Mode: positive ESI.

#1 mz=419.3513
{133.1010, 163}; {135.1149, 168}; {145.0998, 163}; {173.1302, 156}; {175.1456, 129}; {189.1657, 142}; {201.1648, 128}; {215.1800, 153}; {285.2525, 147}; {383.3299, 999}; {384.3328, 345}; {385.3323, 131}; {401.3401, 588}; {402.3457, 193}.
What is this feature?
Composition C27H47O3+; not identified further. Class: Steroids and steroid derivatives. It comes off at 5.8 min.
Assigned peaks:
  401.3401 = C27H45O2+
  383.3299 = C27H43O+
  215.1800 = C16H23+
  201.1648 = C15H21+
  133.1010 = C10H13+

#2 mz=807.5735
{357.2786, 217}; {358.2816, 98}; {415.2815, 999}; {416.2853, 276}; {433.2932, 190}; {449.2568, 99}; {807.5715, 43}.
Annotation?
Composition C48H80NaO8+; not identified further. Class: Steroids and steroid derivatives. It comes off at 5.9 min.
Assigned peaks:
  807.5715 = C48H80NaO8+ (precursor)
  357.2786 = C24H37O2+

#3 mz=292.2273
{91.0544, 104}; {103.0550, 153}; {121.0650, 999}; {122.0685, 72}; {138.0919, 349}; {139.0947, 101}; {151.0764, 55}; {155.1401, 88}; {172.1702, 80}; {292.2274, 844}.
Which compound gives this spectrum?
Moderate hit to N-[2-(4-hydroxyphenyl)ethyl]decanamide, CCCCCCCCCC(=O)NCCc1ccc(O)cc1; C18H29NO2 as [M+H]+. The formula is firmer than the structure. Class: Benzenoids / Phenols. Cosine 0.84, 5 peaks. It comes off at 6.2 min.
Assigned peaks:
  292.2274 = C18H30NO2+ (precursor)
  172.1702 = C10H22NO+
  138.0919 = C8H12NO+
  121.0650 = C8H9O+
  103.0550 = C8H7+
  91.0544 = C7H7+

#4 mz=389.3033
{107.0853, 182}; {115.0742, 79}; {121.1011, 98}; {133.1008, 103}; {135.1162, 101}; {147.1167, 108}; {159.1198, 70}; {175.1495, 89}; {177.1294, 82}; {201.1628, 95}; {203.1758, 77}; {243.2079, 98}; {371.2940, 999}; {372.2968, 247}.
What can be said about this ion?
Composition C25H41O3+; not identified further. Class: Steroids and steroid derivatives. It comes off at 6.4 min.
Assigned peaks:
  371.2940 = C25H39O2+
  201.1628 = C15H21+
  147.1167 = C11H15+
  135.1162 = C10H15+
  133.1008 = C10H13+
  121.1011 = C9H13+
  107.0853 = C8H11+

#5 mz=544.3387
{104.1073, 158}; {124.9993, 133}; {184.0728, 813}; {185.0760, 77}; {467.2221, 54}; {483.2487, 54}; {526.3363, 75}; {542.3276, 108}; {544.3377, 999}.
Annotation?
Level 3: LPC 20:4 | C28H50NO7P | [M+H]+. It comes off at 6.5 min.
Assigned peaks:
  544.3377 = C28H51NO7P+ (precursor)
  184.0728 = C5H15NO4P+
  124.9993 = C2H6O4P+
  104.1073 = C5H14NO+

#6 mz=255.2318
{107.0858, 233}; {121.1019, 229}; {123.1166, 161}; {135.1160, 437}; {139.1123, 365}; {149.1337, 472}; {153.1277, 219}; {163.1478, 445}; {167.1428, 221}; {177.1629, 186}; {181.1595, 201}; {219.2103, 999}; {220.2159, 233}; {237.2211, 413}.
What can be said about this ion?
Composition C16H31O2+; not identified further. It comes off at 6.9 min.
Assigned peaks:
  237.2211 = C16H29O+
  219.2103 = C16H27+
  181.1595 = C12H21O+
  177.1629 = C13H21+
  167.1428 = C11H19O+
  153.1277 = C10H17O+
  139.1123 = C9H15O+
  135.1160 = C10H15+
  123.1166 = C9H15+
  121.1019 = C9H13+
  107.0858 = C8H11+

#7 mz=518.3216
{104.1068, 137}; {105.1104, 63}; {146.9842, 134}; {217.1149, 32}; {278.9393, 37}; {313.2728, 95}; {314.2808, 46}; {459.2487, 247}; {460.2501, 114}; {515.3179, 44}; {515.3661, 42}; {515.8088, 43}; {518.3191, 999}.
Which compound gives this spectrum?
Tentative: LPC 16:0 (C24H50NO7P, [M+Na]+). The spectrum gives chain length, not branching or attachment site. (lysophosphatidylcholine). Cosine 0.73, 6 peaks. It comes off at 6.9 min.
Assigned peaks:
  518.3191 = C24H50NNaO7P+ (precursor)
  459.2487 = C21H41NaO7P+
  313.2728 = C19H37O3+
  146.9842 = C4H4O4P+
  104.1068 = C5H14NO+

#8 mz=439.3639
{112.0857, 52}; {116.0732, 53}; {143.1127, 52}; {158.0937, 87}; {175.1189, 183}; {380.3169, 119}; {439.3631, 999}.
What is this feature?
C24H47N4O3+; most likely C24H46N4O3 as [M+H]+. No structure assigned. Class: Carboxylic acids and derivatives. It comes off at 6.9 min.
Assigned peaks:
  439.3631 = C24H47N4O3+ (precursor)
  380.3169 = C23H42NO3+
  175.1189 = C6H15N4O2+

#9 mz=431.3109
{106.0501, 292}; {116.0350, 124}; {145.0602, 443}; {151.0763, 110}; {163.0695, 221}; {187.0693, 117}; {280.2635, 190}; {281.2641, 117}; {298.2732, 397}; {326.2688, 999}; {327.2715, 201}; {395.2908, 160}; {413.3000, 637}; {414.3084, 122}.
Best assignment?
C22H43N2O6+; most likely C22H42N2O6 as [M+H]+. No structure assigned. It comes off at 7.0 min.
Chance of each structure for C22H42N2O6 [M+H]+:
  N-3-hydroxy-13-methyl-hexadecanoyl glycyl-serine, CC(C)CCCCCCCCCCCC(O)CC(=O)NCC(=O)NC(CO)C(=O)O: 0.46
  CCCCCCCCCCCCCCC(O)CC(=O)NCC(=O)NC(CO)C(=O)O (in silico): 0.04
  something else: 0.50
Assigned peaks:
  413.3000 = C22H41N2O5+
  395.2908 = C22H39N2O4+
  326.2688 = C19H36NO3+
  298.2732 = C18H36NO2+
  280.2635 = C18H34NO+
  145.0602 = C5H9N2O3+
  116.0350 = C4H6NO3+
  106.0501 = C3H8NO3+

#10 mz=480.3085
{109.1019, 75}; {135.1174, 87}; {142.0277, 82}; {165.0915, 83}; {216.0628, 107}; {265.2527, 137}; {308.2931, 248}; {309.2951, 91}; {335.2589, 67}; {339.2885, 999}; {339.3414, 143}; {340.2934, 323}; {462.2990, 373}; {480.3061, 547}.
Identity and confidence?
[M+H]+ of LPE 18:1, C23H46NO7P (rule-based lipid annotation). The chain is known only by its carbons and double bonds. It comes off at 7.1 min.
Assigned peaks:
  480.3061 = C23H47NO7P+ (precursor)
  462.2990 = C23H45NO6P+
  339.2885 = C21H39O3+
  335.2589 = C21H35O3+
  308.2931 = C20H38NO+
  265.2527 = C18H33O+
  216.0628 = C5H15NO6P+
  165.0915 = C10H13O2+
  135.1174 = C10H15+
  109.1019 = C8H13+

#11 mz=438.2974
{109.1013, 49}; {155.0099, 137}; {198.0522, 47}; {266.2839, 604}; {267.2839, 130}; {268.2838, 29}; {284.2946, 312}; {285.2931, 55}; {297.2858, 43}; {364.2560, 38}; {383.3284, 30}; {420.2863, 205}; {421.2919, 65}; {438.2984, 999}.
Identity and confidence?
C21H44NO6P, [M+H]+: LPE O-16:1 or an isomer (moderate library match). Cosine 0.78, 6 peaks. It comes off at 7.1 min.
Assigned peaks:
  438.2984 = C21H45NO6P+ (precursor)
  420.2863 = C21H43NO5P+
  284.2946 = C18H38NO+
  266.2839 = C18H36N+
  198.0522 = C5H13NO5P+
  155.0099 = C3H8O5P+

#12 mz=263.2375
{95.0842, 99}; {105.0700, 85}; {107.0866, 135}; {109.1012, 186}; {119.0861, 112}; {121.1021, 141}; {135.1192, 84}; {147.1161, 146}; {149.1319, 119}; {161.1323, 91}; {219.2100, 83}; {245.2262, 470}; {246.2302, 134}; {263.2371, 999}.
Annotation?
Composition C18H31O+; not identified further. Class: Fatty Acyls. It comes off at 7.5 min.
Assigned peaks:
  263.2371 = C18H31O+ (precursor)
  245.2262 = C18H29+
  219.2100 = C16H27+
  161.1323 = C12H17+
  149.1319 = C11H17+
  147.1161 = C11H15+
  121.1021 = C9H13+
  119.0861 = C9H11+
  109.1012 = C8H13+
  105.0700 = C8H9+

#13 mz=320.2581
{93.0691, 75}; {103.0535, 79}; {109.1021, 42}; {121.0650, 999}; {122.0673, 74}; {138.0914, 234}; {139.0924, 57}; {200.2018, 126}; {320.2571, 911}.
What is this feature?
C20H33NO2, [M+H]+, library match (level 2). SMILES CCCCCCCCCCCC(=O)NCCc1ccc(O)cc1 Chain, branch and double-bond positions are not determined. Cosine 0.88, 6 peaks. It comes off at 7.5 min.
Assigned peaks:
  320.2571 = C20H34NO2+ (precursor)
  200.2018 = C12H26NO+
  138.0914 = C8H12NO+
  121.0650 = C8H9O+
  109.1021 = C8H13+
  103.0535 = C8H7+
  93.0691 = C7H9+

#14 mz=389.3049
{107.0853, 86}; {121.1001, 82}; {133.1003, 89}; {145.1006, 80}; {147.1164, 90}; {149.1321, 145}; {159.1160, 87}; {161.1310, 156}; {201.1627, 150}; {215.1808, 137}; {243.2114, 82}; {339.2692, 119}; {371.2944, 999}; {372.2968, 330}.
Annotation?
Composition C25H41O3+; not identified further. Class: Steroids and steroid derivatives. It comes off at 7.6 min.
Chance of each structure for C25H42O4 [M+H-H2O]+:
  Methyl Deoxycholate, COC(=O)CCC(C)C1CCC2C3CCC4CC(O)CCC4(C)C3CC(O)C12C: 0.23
  COC1CCC2(C)C(CCC3C2CC(O)C2(C)C(C(C)CCC(=O)O)CCC32)C1: 0.03
  something else: 0.74
Assigned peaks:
  371.2944 = C25H39O2+
  339.2692 = C24H35O+
  243.2114 = C18H27+
  201.1627 = C15H21+
  159.1160 = C12H15+
  149.1321 = C11H17+
  147.1164 = C11H15+
  145.1006 = C11H13+
  133.1003 = C10H13+
  121.1001 = C9H13+
  107.0853 = C8H11+

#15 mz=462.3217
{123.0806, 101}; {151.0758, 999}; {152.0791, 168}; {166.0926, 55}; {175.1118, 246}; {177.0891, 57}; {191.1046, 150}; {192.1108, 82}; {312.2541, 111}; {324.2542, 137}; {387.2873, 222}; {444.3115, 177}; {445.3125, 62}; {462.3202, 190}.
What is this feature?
C27H44NO5+; most likely C27H43NO5 as [M+H]+. No structure assigned. It comes off at 7.6 min.
Chance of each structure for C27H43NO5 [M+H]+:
  Cc1c(O)cc2c(c1C)OC(C)(CCCC(C)CCCC(C)CCC(=O)NCC(=O)O)CC2 (in silico): 0.20
  something else: 0.80
Assigned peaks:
  462.3202 = C27H44NO5+ (precursor)
  444.3115 = C27H42NO4+
  387.2873 = C25H39O3+
  324.2542 = C19H34NO3+
  312.2541 = C18H34NO3+
  175.1118 = C12H15O+
  151.0758 = C9H11O2+
  123.0806 = C8H11O+

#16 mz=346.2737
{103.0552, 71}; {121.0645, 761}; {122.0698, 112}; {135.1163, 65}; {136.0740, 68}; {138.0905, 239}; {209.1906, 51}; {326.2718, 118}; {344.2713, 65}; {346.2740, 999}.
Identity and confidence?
Composition C22H36NO2+; not identified further. It comes off at 7.9 min.
Assigned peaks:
  209.1906 = C14H25O+
  138.0905 = C8H12NO+
  135.1163 = C10H15+
  121.0645 = C8H9O+

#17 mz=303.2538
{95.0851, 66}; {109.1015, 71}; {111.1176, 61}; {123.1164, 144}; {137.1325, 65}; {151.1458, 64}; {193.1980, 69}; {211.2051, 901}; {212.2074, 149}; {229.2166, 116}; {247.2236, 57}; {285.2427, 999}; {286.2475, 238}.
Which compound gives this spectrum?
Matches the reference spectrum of MG 14:0: C17H34O4, ion [M+H]+. Belongs to monoacylglycerol. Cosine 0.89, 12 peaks. It comes off at 8.0 min.
Assigned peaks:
  285.2427 = C17H33O3+
  229.2166 = C14H29O2+
  211.2051 = C14H27O+
  137.1325 = C10H17+
  123.1164 = C9H15+
  111.1176 = C8H15+
  109.1015 = C8H13+
  95.0851 = C7H11+

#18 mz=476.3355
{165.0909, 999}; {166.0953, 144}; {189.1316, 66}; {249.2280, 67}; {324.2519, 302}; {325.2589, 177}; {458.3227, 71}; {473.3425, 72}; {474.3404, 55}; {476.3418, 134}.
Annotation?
C28H46NO5+; most likely C28H45NO5 as [M+H]+. No structure assigned. It comes off at 8.0 min.
Chance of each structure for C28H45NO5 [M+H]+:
  Cc1c(C)c2c(c(C)c1O)CCC(C)(CCCC(C)CCCC(C)CCC(=O)NCC(=O)O)O2 (in silico): 0.18
  something else: 0.82
Assigned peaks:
  476.3418 = C28H46NO5+ (precursor)
  324.2519 = C19H34NO3+
  165.0909 = C10H13O2+

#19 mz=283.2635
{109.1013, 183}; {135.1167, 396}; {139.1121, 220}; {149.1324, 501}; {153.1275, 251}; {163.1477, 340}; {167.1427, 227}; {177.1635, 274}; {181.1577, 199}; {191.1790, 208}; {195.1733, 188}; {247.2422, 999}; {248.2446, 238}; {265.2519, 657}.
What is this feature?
Composition C18H35O2+; not identified further. It comes off at 8.1 min.
Assigned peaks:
  265.2519 = C18H33O+
  247.2422 = C18H31+
  195.1733 = C13H23O+
  181.1577 = C12H21O+
  167.1427 = C11H19O+
  153.1275 = C10H17O+
  149.1324 = C11H17+
  139.1121 = C9H15O+
  135.1167 = C10H15+
  109.1013 = C8H13+

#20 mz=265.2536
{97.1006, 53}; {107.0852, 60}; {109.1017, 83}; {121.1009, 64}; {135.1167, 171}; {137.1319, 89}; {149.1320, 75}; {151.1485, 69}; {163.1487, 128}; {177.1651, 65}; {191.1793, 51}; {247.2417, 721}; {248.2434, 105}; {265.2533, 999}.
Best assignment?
Composition C18H33O+; not identified further. Class: Fatty Acyls. It comes off at 8.1 min.
Assigned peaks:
  265.2533 = C18H33O+ (precursor)
  247.2417 = C18H31+
  191.1793 = C14H23+
  163.1487 = C12H19+
  151.1485 = C11H19+
  149.1320 = C11H17+
  137.1319 = C10H17+
  135.1167 = C10H15+
  121.1009 = C9H13+
  109.1017 = C8H13+
  107.0852 = C8H11+
  97.1006 = C7H13+

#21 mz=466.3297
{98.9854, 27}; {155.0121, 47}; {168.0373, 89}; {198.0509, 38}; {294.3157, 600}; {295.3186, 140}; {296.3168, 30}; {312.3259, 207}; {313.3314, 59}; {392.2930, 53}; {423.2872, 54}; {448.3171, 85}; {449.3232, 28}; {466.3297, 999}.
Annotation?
C23H49NO6P+; most likely C23H48NO6P as [M+H]+. No structure assigned. Class: Glycerophospholipids. It comes off at 8.1 min.
Chance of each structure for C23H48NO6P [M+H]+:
  CCCCCCCCC=CCCCCCCCCNCCOP(=O)(O)OCC(O)CO (in silico): 0.09
  something else: 0.91
Assigned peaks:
  466.3297 = C23H49NO6P+ (precursor)
  448.3171 = C23H47NO5P+
  423.2872 = C21H44O6P+
  392.2930 = C20H43NO4P+
  312.3259 = C20H42NO+
  294.3157 = C20H40N+

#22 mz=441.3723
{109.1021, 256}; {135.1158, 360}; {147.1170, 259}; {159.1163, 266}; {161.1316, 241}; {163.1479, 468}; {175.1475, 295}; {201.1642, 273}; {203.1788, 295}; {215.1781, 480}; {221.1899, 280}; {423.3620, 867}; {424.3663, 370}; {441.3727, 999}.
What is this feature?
Composition C30H49O2+; not identified further. It comes off at 8.2 min.
Assigned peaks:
  441.3727 = C30H49O2+ (precursor)
  423.3620 = C30H47O+
  221.1899 = C15H25O+
  215.1781 = C16H23+
  203.1788 = C15H23+
  201.1642 = C15H21+
  175.1475 = C13H19+
  163.1479 = C12H19+
  161.1316 = C12H17+
  159.1163 = C12H15+
  147.1170 = C11H15+
  135.1158 = C10H15+
  109.1021 = C8H13+

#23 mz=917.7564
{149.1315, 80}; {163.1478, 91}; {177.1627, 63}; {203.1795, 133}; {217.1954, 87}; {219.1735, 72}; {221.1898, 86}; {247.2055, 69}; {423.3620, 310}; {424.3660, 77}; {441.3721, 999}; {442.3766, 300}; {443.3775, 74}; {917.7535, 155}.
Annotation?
Composition C60H101O6+; not identified further. Class: Prenol lipids. It comes off at 8.2 min.
Assigned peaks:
  917.7535 = C60H101O6+ (precursor)
  441.3721 = C30H49O2+
  423.3620 = C30H47O+
  247.2055 = C17H27O+
  221.1898 = C15H25O+
  219.1735 = C15H23O+
  217.1954 = C16H25+
  203.1795 = C15H23+
  177.1627 = C13H21+
  163.1478 = C12H19+
  149.1315 = C11H17+

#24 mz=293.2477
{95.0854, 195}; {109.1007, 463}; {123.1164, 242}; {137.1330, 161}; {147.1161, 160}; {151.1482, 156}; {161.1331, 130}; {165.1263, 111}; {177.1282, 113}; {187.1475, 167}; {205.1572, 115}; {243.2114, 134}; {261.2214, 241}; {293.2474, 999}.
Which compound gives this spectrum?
Composition C19H33O2+; not identified further. It comes off at 8.4 min.
Assigned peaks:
  293.2474 = C19H33O2+ (precursor)
  261.2214 = C18H29O+
  243.2114 = C18H27+
  177.1282 = C12H17O+
  165.1263 = C11H17O+
  161.1331 = C12H17+
  151.1482 = C11H19+
  147.1161 = C11H15+
  137.1330 = C10H17+
  123.1164 = C9H15+
  109.1007 = C8H13+
  95.0854 = C7H11+

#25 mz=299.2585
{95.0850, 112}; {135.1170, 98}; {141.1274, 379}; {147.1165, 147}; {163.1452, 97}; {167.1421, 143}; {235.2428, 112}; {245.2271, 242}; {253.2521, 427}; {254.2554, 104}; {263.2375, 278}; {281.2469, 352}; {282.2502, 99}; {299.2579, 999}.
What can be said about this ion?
Composition C18H35O3+; not identified further. It comes off at 8.4 min.
Assigned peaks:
  299.2579 = C18H35O3+ (precursor)
  281.2469 = C18H33O2+
  263.2375 = C18H31O+
  253.2521 = C17H33O+
  245.2271 = C18H29+
  235.2428 = C17H31+
  167.1421 = C11H19O+
  147.1165 = C11H15+
  141.1274 = C9H17O+
  135.1170 = C10H15+
  95.0850 = C7H11+

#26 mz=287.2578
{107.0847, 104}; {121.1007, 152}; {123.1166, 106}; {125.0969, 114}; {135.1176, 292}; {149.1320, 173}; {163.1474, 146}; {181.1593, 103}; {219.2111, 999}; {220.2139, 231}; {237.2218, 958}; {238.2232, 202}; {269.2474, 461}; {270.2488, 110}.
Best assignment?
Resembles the [M+H]+ spectrum of Methyl 12-hydroxyoctadecanoate (CCCCCCC(O)CCCCCCCCCCC(=O)OC, m/z 315.2894); the precursor differs by -C2H4. Likely C17H34O3, observed as [M+H]+. Treat the relationship as a lead only. It comes off at 8.5 min.
Assigned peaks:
  269.2474 = C17H33O2+
  237.2218 = C16H29O+
  219.2111 = C16H27+
  149.1320 = C11H17+
  135.1176 = C10H15+
  125.0969 = C8H13O+
  123.1166 = C9H15+
  121.1007 = C9H13+
  107.0847 = C8H11+

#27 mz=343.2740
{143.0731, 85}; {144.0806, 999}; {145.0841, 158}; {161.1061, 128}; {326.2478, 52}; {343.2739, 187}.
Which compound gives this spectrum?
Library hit: tryptamine-C12:0; C22H34N2O; [M+H]+; CCCCCCCCCCCC(=O)NCCc1c[nH]c2ccccc12. Branching and double-bond position are not determined by this spectrum. It comes off at 8.5 min.
Assigned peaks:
  343.2739 = C22H35N2O+ (precursor)
  326.2478 = C22H32NO+
  144.0806 = C10H10N+

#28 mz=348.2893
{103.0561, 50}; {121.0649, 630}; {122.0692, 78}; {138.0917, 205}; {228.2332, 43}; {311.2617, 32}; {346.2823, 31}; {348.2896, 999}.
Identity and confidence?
Composition C22H38NO2+; not identified further. Class: Phenols. It comes off at 8.6 min.
Assigned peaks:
  228.2332 = C14H30NO+
  138.0917 = C8H12NO+
  121.0649 = C8H9O+

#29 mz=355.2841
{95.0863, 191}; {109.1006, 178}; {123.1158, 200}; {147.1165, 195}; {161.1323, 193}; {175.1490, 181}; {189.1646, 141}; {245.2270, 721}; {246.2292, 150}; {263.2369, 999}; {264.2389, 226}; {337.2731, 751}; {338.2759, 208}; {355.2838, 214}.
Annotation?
C21H39O4+; most likely C21H38O4 as [M+H]+. No structure assigned. Class: Fatty Acyls. It comes off at 8.6 min.
Assigned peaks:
  355.2838 = C21H39O4+ (precursor)
  337.2731 = C21H37O3+
  263.2369 = C18H31O+
  245.2270 = C18H29+
  189.1646 = C14H21+
  175.1490 = C13H19+
  161.1323 = C12H17+
  147.1165 = C11H15+
  123.1158 = C9H15+
  109.1006 = C8H13+
  95.0863 = C7H11+

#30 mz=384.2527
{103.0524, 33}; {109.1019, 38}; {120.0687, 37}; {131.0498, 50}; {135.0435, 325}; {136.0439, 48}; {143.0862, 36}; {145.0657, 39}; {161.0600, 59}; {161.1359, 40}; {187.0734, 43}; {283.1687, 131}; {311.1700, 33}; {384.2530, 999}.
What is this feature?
Composition C24H34NO3+; not identified further. Class: Benzodioxoles. It comes off at 8.7 min.
Assigned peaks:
  384.2530 = C24H34NO3+ (precursor)
  283.1687 = C19H23O2+
  161.0600 = C10H9O2+
  145.0657 = C10H9O+
  143.0862 = C11H11+
  135.0435 = C8H7O2+
  131.0498 = C9H7O+
  109.1019 = C8H13+

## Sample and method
Organism: Homo sapiens
Acquired on: maXis
Study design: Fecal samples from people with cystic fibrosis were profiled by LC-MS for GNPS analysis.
Clinical group: cystic fibrosis
Material: feces
Data set: CF Fecal study
